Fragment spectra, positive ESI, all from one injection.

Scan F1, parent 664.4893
strong (>30%): 523.4713 [C33H63O4+ (C2H8NO4P lost)]
medium (5-30%): 264.2673 [C18H34N+] 268.2614 308.2522 311.2996 524.4792 661.4830 664.4880 [precursor]
weak (<5%): 83.0881 161.0641 177.1313 265.2547 281.1849 283.2638 [C18H35O2+] 295.2404 299.2510 308.2971 313.2817 361.9475 580.7583 630.6296 631.6370
ID: phosphatidylethanolamine; PE 30:0; C35H70NO8P; [M+H]+. tR 498 s.

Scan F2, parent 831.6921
strong (>30%): 283.2626 [C18H35O2+] 311.2951 [C20H39O2+]
medium (5-30%): 284.2651 312.2981
weak (<5%): 95.0879 285.2706 313.3008
ID: Ion formula C48H95O10+; adduct and structure open. Another ion of the same compound would help confirm this. tR 602 s.

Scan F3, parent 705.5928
strong (>30%): 184.0737 [C5H15NO4P+]
medium (5-30%): 125.0014 185.0748 566.5481 [C36H72NO3+ (C3H10NO3P lost)] 705.5869
weak (<5%): 81.0724 86.0993 87.0424 104.1054 114.1295 117.0898 137.1071 267.1732 270.2830 448.2694 548.5637 556.3817 561.4888 567.5487 567.5864 568.5689 703.5843
ID: [M+H]+ of SM 34:0;O2, C39H81N2O6P (rule-based lipid annotation). tR 714 s.

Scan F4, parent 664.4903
strong (>30%): 523.4716 [C33H63O4+ (C2H8NO4P lost)] 524.4770
medium (5-30%): 95.0859 [C7H11+] 98.9846 [H4O4P+] 121.1021 [C9H13+] 125.0584 269.2646 440.2731 525.4755 607.4066 661.6575
weak (<5%): 87.0454 97.1012 [C7H13+] 116.9973 179.1780 205.1124 216.0657 [C12H10NO3+] 249.0322 334.2003 [C19H28NO4+] 381.2278 424.2432 524.4084 [C27H59NO6P+ (C8H12O2 lost)]
ID: Level 3: PE 30:0 | C35H70NO8P | [M+H]+. tR 475 s.

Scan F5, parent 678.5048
strong (>30%): 537.4893 [C34H65O4+ (C2H8NO4P lost)] 538.4917
medium (5-30%): 268.2692 299.2540 313.2690 520.5013 675.4618
weak (<5%): 81.0707 [C6H9+] 85.1055 109.1011 125.1349 137.1087 173.0979 175.1365 242.2827 282.2755 285.2012 306.2431 [C19H32NO2+] 384.3849 536.4722 539.5263 676.5142
ID: PE 31:0, C36H72NO8P, [M+H]+; phosphatidylethanolamine by its class-specific fragments. tR 717 s.

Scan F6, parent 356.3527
strong (>30%): 338.3428 [C22H44NO+ (H2O lost)]
medium (5-30%): 97.1016 [C7H13+] 111.0780 111.1171 [C8H15+] 117.0728 119.0811 139.1432 156.1750 [C10H22N+] 159.1144 164.1470 184.0789 199.1983 223.2050 226.2178 254.2529 282.2882 285.0032 303.1961 309.3160 [C21H41O+ (CH5NO lost)] 321.3113 339.3576 354.2792
ID: Ion formula C22H46NO2+; adduct and structure open. tR 716 s.
Possible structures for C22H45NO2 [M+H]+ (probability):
6-(hexadecylamino)hexanoic acid, CCCCCCCCCCCCCCCCNCCCCCC(=O)O (0.07)
N-butyl-12-hydroxyoctadecanamide, CCCCCCC(O)CCCCCCCCCCC(=O)NCCCC (0.03)
something else (0.90)

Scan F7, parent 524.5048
strong (>30%): 250.2535 [C17H32N+] 506.4940 [C33H64NO2+ (H2O lost)]
medium (5-30%): 98.9846 236.2388 251.2556 264.2714 268.2653 488.4828 [C33H62NO+ (2 H2O lost)] 507.5016
weak (<5%): 82.0643 [C5H8N+] 85.1017 95.0850 97.1015 121.1017 123.1167 238.2496 239.2630 269.2689 299.2550 476.4881 522.5218 522.5986
ID: Ion C33H66NO3+, likely [M+H]+ of C33H65NO3; structure open. Class: Sphingolipids. tR 511 s.

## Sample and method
Sample origin: Homo sapiens
Instrument: maXis
This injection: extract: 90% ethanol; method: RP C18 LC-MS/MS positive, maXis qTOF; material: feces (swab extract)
Study: AMG 500 antibiotics 09222016
